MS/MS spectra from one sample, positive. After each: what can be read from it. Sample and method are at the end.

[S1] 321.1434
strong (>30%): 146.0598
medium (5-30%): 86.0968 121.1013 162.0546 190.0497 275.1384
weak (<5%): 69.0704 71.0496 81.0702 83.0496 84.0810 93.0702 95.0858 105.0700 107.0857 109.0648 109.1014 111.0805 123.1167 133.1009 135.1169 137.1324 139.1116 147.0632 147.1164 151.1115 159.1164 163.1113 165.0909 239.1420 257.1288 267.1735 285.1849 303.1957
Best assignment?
C16H21N2O5+; most likely C16H20N2O5 as [M+H]+. No structure assigned. Likely class: Carboxylic acids and derivatives. Retention time: 562 s.
Peak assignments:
  81.0702 C6H9+
  86.0968 C5H12N+
  93.0702 C7H9+
  121.1013 C9H13+
  123.1167 C9H15+
  135.1169 C10H15+
  146.0598 C9H8NO+
  162.0546 C9H8NO2+
  190.0497 C10H8NO3+
  275.1384 C15H19N2O3+ loss of CH2O2

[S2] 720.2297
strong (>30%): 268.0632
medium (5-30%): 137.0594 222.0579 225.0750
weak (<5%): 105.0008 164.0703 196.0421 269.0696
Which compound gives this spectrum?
No confident match or formula. Retention time: 560 s.

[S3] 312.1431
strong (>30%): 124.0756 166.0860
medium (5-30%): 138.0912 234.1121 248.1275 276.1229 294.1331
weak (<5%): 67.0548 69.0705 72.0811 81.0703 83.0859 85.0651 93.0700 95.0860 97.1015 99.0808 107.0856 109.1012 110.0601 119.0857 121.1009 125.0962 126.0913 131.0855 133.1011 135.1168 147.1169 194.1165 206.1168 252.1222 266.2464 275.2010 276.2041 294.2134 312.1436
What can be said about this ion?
Composition C15H22NO6+; not identified further. Retention time: 561 s.
Peak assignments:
  81.0703 C6H9+
  124.0756 C7H10NO+
  126.0913 C7H12NO+
  138.0912 C8H12NO+
  166.0860 C9H12NO2+
  194.1165 C11H16NO2+
  206.1168 C12H16NO2+
  234.1121 C13H16NO3+ loss of C2H6O3
  248.1275 C14H18NO3+ loss of CH2O2 + H2O
  276.1229 C15H18NO4+ loss of 2 H2O
  294.1331 C15H20NO5+ loss of H2O
  312.1436 C15H22NO6+ precursor

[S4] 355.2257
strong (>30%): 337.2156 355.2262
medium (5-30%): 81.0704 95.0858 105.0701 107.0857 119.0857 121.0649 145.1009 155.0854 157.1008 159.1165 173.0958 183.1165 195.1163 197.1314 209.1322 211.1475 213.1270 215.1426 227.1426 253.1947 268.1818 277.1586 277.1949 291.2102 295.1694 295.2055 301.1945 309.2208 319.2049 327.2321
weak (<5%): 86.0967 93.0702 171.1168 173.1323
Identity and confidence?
Composition C23H31O3+; not identified further. Retention time: 560 s.
Peak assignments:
  81.0704 C6H9+
  93.0702 C7H9+
  95.0858 C7H11+
  105.0701 C8H9+
  107.0857 C8H11+
  119.0857 C9H11+
  121.0649 C8H9O+
  145.1009 C11H13+
  155.0854 C12H11+
  157.1008 C12H13+
  159.1165 C12H15+
  171.1168 C13H15+
  173.0958 C12H13O+
  173.1323 C13H17+
  183.1165 C14H15+
  195.1163 C15H15+
  197.1314 C15H17+
  209.1322 C16H17+
  211.1475 C16H19+
  213.1270 C15H17O+
  215.1426 C15H19O+
  227.1426 C16H19O+
  253.1947 C19H25+
  268.1818 C19H24O+•
  277.1586 C20H21O+ loss of C3H10O2
  277.1949 C21H25+ loss of C2H6O3
  291.2102 C22H27+ loss of CH2O2 + H2O
  295.1694 C20H23O2+ loss of C3H8O
  295.2055 C21H27O+ loss of C2H4O2
  301.1945 C23H25+ loss of 3 H2O
  309.2208 C22H29O+ loss of CH2O2
  319.2049 C23H27O+ loss of 2 H2O
  327.2321 C22H31O2+ loss of CO
  337.2156 C23H29O2+ loss of H2O
  355.2262 C23H31O3+ precursor

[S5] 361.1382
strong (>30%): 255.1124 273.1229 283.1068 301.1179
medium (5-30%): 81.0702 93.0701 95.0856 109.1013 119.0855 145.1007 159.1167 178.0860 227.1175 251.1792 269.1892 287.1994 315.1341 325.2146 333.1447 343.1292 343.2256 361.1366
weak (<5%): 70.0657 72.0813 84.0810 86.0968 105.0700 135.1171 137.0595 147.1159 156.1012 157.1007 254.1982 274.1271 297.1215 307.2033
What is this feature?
C18H21N2O6+; most likely C18H20N2O6 as [M+H]+. No structure assigned. Retention time: 562 s.
Peak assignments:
  81.0702 C6H9+
  93.0701 C7H9+
  95.0856 C7H11+
  109.1013 C8H13+
  119.0855 C9H11+
  145.1007 C11H13+
  159.1167 C12H15+
  178.0860 C10H12NO2+
  227.1175 C14H15N2O+
  255.1124 C15H15N2O2+
  273.1229 C15H17N2O3+ loss of C3H4O3
  283.1068 C16H15N2O3+ loss of C2H6O3
  301.1179 C16H17N2O4+ loss of C2H4O2
  315.1341 C17H19N2O4+ loss of CH2O2
  333.1447 C17H21N2O5+ loss of CO
  343.1292 C18H19N2O5+ loss of H2O
  361.1366 C18H21N2O6+ precursor

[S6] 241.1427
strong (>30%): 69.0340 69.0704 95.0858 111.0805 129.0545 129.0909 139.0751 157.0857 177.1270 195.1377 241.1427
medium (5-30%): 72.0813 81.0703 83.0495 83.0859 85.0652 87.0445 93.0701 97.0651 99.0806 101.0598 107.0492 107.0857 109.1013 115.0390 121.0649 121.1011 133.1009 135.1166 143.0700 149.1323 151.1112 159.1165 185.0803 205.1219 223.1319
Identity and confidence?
C13H21O4+; most likely C13H20O4 as [M+H]+. No structure assigned. Retention time: 563 s.
Peak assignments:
  69.0340 C4H5O+
  69.0704 C5H9+
  81.0703 C6H9+
  83.0495 C5H7O+
  83.0859 C6H11+
  85.0652 C5H9O+
  87.0445 C4H7O2+
  93.0701 C7H9+
  95.0858 C7H11+
  97.0651 C6H9O+
  99.0806 C6H11O+
  101.0598 C5H9O2+
  107.0492 C7H7O+
  107.0857 C8H11+
  109.1013 C8H13+
  111.0805 C7H11O+
  115.0390 C5H7O3+
  121.0649 C8H9O+
  121.1011 C9H13+
  129.0545 C6H9O3+
  129.0909 C7H13O2+
  133.1009 C10H13+
  135.1166 C10H15+
  139.0751 C8H11O2+
  143.0700 C7H11O3+ loss of C6H10O
  149.1323 C11H17+ loss of C2H4O4
  151.1112 C10H15O+ loss of C3H6O3
  157.0857 C8H13O3+ loss of C5H8O
  159.1165 C12H15+ loss of CH6O4
  177.1270 C12H17O+ loss of CH2O2 + H2O
  185.0803 C9H13O4+ loss of C4H8
  195.1377 C12H19O2+ loss of CH2O2
  205.1219 C13H17O2+ loss of 2 H2O
  223.1319 C13H19O3+ loss of H2O
  241.1427 C13H21O4+ precursor

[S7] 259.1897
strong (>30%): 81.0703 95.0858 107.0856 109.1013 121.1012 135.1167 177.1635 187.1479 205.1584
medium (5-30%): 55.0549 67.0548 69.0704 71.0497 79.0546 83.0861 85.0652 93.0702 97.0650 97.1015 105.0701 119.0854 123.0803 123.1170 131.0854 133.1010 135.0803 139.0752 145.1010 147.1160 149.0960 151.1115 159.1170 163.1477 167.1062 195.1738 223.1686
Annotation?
C14H27O4+; most likely C14H26O4 as [M+H]+. No structure assigned. Retention time: 561 s.
Peak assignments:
  55.0549 C4H7+
  67.0548 C5H7+
  69.0704 C5H9+
  71.0497 C4H7O+
  79.0546 C6H7+
  81.0703 C6H9+
  83.0861 C6H11+
  85.0652 C5H9O+
  93.0702 C7H9+
  95.0858 C7H11+
  97.0650 C6H9O+
  97.1015 C7H13+
  105.0701 C8H9+
  107.0856 C8H11+
  109.1013 C8H13+
  119.0854 C9H11+
  121.1012 C9H13+
  123.0803 C8H11O+
  123.1170 C9H15+
  131.0854 C10H11+
  133.1010 C10H13+
  135.0803 C9H11O+
  135.1167 C10H15+
  139.0752 C8H11O2+
  145.1010 C11H13+
  147.1160 C11H15+
  159.1170 C12H15+
  163.1477 C12H19+ loss of C2H8O4
  177.1635 C13H21+ loss of CH6O4
  187.1479 C14H19+ loss of H8O4
  195.1738 C13H23O+ loss of CH2O2 + H2O
  205.1584 C14H21O+ loss of 3 H2O
  223.1686 C14H23O2+ loss of 2 H2O

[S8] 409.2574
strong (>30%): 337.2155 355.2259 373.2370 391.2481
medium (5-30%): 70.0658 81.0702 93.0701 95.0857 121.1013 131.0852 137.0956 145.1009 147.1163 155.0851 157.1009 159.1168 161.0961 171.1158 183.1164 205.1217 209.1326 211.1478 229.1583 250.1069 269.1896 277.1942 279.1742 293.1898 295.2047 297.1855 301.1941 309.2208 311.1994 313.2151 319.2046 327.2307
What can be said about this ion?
Composition C23H37O6+; not identified further. Retention time: 563 s.
Peak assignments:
  81.0702 C6H9+
  93.0701 C7H9+
  95.0857 C7H11+
  121.1013 C9H13+
  131.0852 C10H11+
  137.0956 C9H13O+
  145.1009 C11H13+
  147.1163 C11H15+
  155.0851 C12H11+
  157.1009 C12H13+
  159.1168 C12H15+
  161.0961 C11H13O+
  171.1158 C13H15+
  183.1164 C14H15+
  205.1217 C13H17O2+
  209.1326 C16H17+
  211.1478 C16H19+
  229.1583 C16H21O+
  277.1942 C21H25+
  279.1742 C20H23O+
  293.1898 C21H25O+
  295.2047 C21H27O+
  297.1855 C20H25O2+
  309.2208 C22H29O+
  311.1994 C21H27O2+ loss of C2H10O4
  313.2151 C21H29O2+ loss of C2H8O4
  319.2046 C23H27O+ loss of H10O5
  327.2307 C22H31O2+ loss of CH6O4
  337.2155 C23H29O2+ loss of H8O4
  355.2259 C23H31O3+ loss of 3 H2O
  373.2370 C23H33O4+ loss of 2 H2O
  391.2481 C23H35O5+ loss of H2O

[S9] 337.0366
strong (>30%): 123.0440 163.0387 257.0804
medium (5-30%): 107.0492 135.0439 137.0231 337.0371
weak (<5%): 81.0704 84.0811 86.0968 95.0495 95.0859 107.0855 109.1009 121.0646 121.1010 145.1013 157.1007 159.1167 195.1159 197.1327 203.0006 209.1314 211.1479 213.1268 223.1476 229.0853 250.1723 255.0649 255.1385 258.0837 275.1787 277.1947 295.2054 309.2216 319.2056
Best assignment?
C15H13O7S+; most likely C15H12O7S as [M+H]+. No structure assigned. Retention time: 563 s.
Peak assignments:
  107.0492 C7H7O+
  123.0440 C7H7O2+
  135.0439 C8H7O2+
  137.0231 C7H5O3+
  163.0387 C9H7O3+
  257.0804 C15H13O4+ loss of SO3
  337.0371 C15H13O7S+ precursor
Chance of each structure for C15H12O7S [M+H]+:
  O=C1c2ccc(O)cc2OCC1c1ccc(OS(=O)(=O)O)cc1 (in silico) 0.09
  O=C1c2ccc(OS(=O)(=O)O)cc2OCC1c1ccc(O)cc1 (in silico) 0.06
  not listed 0.85

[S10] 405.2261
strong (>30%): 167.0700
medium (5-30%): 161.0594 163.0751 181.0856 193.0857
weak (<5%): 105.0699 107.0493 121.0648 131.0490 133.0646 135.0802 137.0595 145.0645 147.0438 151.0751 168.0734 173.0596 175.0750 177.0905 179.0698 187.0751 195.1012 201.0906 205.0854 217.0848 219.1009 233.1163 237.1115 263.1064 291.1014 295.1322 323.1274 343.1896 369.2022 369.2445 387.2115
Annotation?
Composition C23H33O6+; not identified further. Retention time: 559 s.
Peak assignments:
  131.0490 C9H7O+
  161.0594 C10H9O2+
  163.0751 C10H11O2+
  167.0700 C9H11O3+
  181.0856 C10H13O3+
  193.0857 C11H13O3+

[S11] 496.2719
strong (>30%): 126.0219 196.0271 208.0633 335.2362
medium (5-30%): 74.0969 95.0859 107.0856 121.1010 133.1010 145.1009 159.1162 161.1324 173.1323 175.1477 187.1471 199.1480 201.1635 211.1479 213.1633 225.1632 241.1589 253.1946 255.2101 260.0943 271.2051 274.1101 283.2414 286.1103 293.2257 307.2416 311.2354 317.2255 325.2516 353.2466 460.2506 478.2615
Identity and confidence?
Composition C26H42NO6S+; not identified further. Likely class: Steroids and steroid derivatives. Retention time: 564 s.
Peak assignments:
  74.0969 C4H12N+
  95.0859 C7H11+
  107.0856 C8H11+
  121.1010 C9H13+
  126.0219 C2H8NO3S+
  133.1010 C10H13+
  145.1009 C11H13+
  159.1162 C12H15+
  161.1324 C12H17+
  173.1323 C13H17+
  175.1477 C13H19+
  187.1471 C14H19+
  196.0271 C5H10NO5S+
  199.1480 C15H19+
  201.1635 C15H21+
  208.0633 C7H14NO4S+
  211.1479 C16H19+
  213.1633 C16H21+
  225.1632 C17H21+
  241.1589 C17H21O+
  253.1946 C19H25+
  255.2101 C19H27+
  260.0943 C11H18NO4S+
  271.2051 C19H27O+
  274.1101 C12H20NO4S+
  283.2414 C21H31+
  286.1103 C13H20NO4S+
  293.2257 C22H29+
  307.2416 C23H31+
  317.2255 C24H29+
  325.2516 C23H33O+
  335.2362 C24H31O+
  353.2466 C24H33O2+
  460.2506 C26H38NO4S+ loss of 2 H2O
  478.2615 C26H40NO5S+ loss of H2O

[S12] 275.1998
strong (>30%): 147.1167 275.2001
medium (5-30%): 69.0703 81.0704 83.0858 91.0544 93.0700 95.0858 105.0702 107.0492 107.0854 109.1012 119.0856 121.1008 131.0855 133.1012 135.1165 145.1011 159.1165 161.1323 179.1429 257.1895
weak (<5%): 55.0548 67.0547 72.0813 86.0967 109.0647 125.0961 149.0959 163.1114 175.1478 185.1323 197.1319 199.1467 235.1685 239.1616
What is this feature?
The ion is best explained as C18H27O2+. Retention time: 564 s.
Peak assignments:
  55.0548 C4H7+
  67.0547 C5H7+
  69.0703 C5H9+
  81.0704 C6H9+
  83.0858 C6H11+
  91.0544 C7H7+
  93.0700 C7H9+
  95.0858 C7H11+
  105.0702 C8H9+
  107.0492 C7H7O+
  107.0854 C8H11+
  109.0647 C7H9O+
  109.1012 C8H13+
  119.0856 C9H11+
  121.1008 C9H13+
  125.0961 C8H13O+
  131.0855 C10H11+
  133.1012 C10H13+
  135.1165 C10H15+
  145.1011 C11H13+
  147.1167 C11H15+
  149.0959 C10H13O+
  159.1165 C12H15+
  161.1323 C12H17+
  163.1114 C11H15O+
  175.1478 C13H19+
  179.1429 C12H19O+ loss of C6H8O
  185.1323 C14H17+ loss of C4H10O2
  197.1319 C15H17+ loss of C3H10O2
  235.1685 C15H23O2+ loss of C3H4
  257.1895 C18H25O+ loss of H2O
  275.2001 C18H27O2+ precursor

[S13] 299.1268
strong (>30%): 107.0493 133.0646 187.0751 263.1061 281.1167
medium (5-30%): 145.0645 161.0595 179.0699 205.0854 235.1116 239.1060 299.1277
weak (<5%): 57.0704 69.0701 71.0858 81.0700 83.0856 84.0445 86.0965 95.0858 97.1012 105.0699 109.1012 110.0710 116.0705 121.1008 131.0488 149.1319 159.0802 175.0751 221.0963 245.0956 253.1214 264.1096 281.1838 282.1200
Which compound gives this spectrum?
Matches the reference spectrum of Enterolactone. Formula C18H18O4, ion [M+H]+, structure O=C1OCC(Cc2cccc(O)c2)C1Cc1cccc(O)c1. (Lignans, neolignans and related compounds > Furanoid lignans). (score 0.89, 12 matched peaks). Retention time: 562 s.
Peak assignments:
  107.0493 C7H7O+
  133.0646 C9H9O+
  145.0645 C10H9O+
  159.0802 C11H11O+
  161.0595 C10H9O2+
  179.0699 C10H11O3+
  187.0751 C12H11O2+
  205.0854 C12H13O3+ loss of C6H6O
  235.1116 C17H15O+ loss of CH2O2 + H2O
  239.1060 C16H15O2+ loss of C2H4O2
  253.1214 C17H17O2+ loss of CH2O2
  263.1061 C18H15O2+ loss of 2 H2O
  281.1167 C18H17O3+ loss of H2O
  299.1277 C18H19O4+ precursor

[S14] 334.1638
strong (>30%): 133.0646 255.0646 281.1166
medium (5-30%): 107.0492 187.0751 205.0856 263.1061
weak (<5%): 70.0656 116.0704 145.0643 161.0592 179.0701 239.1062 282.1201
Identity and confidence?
C18H24NO5+; most likely C18H20O5 as [M+NH4]+. No structure assigned. Retention time: 562 s.
Peak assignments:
  107.0492 C7H7O+
  133.0646 C9H9O+
  145.0643 C10H9O+
  187.0751 C12H11O2+
  205.0856 C12H13O3+
  239.1062 C16H15O2+ loss of C2H9NO3
  263.1061 C18H15O2+ loss of H9NO3
  281.1166 C18H17O3+ loss of 2 H2O + NH3

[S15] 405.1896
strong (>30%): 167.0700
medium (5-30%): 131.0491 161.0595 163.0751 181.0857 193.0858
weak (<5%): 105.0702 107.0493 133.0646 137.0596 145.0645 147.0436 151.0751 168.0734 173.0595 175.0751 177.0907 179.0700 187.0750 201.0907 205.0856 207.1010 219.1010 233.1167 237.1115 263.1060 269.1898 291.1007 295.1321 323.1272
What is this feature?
Composition C22H29O7+; not identified further. Retention time: 560 s.
Peak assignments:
  107.0493 C7H7O+
  131.0491 C9H7O+
  161.0595 C10H9O2+
  163.0751 C10H11O2+
  167.0700 C9H11O3+
  181.0857 C10H13O3+
  193.0858 C11H13O3+

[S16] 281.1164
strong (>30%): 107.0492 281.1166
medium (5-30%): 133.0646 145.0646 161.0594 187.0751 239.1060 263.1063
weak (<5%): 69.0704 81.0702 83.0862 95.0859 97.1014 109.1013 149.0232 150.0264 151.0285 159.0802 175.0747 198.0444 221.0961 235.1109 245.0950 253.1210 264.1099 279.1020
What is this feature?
Composition C18H17O3+; not identified further. Retention time: 561 s.
Peak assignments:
  107.0492 C7H7O+
  133.0646 C9H9O+
  145.0646 C10H9O+
  161.0594 C10H9O2+
  187.0751 C12H11O2+ loss of C6H6O
  235.1109 C17H15O+ loss of CH2O2
  239.1060 C16H15O2+ loss of C2H2O
  263.1063 C18H15O2+ loss of H2O
  281.1166 C18H17O3+ precursor

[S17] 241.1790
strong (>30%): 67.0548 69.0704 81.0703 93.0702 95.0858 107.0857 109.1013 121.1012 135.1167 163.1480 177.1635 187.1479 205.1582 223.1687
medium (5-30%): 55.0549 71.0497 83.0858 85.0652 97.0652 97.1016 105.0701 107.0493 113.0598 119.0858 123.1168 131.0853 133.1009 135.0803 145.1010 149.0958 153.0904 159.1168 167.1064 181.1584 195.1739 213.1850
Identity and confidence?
Composition C14H25O3+; not identified further. Retention time: 561 s.
Peak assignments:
  55.0549 C4H7+
  67.0548 C5H7+
  69.0704 C5H9+
  71.0497 C4H7O+
  81.0703 C6H9+
  83.0858 C6H11+
  85.0652 C5H9O+
  93.0702 C7H9+
  95.0858 C7H11+
  97.0652 C6H9O+
  97.1016 C7H13+
  105.0701 C8H9+
  107.0493 C7H7O+
  107.0857 C8H11+
  109.1013 C8H13+
  113.0598 C6H9O2+
  119.0858 C9H11+
  121.1012 C9H13+
  123.1168 C9H15+
  131.0853 C10H11+
  135.1167 C10H15+
  145.1010 C11H13+ loss of C3H12O3
  153.0904 C9H13O2+ loss of C5H12O
  159.1168 C12H15+ loss of C2H10O3
  163.1480 C12H19+ loss of C2H6O3
  167.1064 C10H15O2+ loss of C4H10O
  177.1635 C13H21+ loss of CH2O2 + H2O
  181.1584 C12H21O+ loss of C2H4O2
  187.1479 C14H19+ loss of 3 H2O
  195.1739 C13H23O+ loss of CH2O2
  205.1582 C14H21O+ loss of 2 H2O
  213.1850 C13H25O2+ loss of CO
  223.1687 C14H23O2+ loss of H2O

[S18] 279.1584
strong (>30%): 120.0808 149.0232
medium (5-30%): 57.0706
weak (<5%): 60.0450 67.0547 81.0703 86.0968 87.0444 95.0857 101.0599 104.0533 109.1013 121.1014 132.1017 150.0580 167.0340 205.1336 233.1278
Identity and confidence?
No confident match or formula. Retention time: 559 s.

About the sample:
Source: Mus musculus
Treatment: high-fat diet
Data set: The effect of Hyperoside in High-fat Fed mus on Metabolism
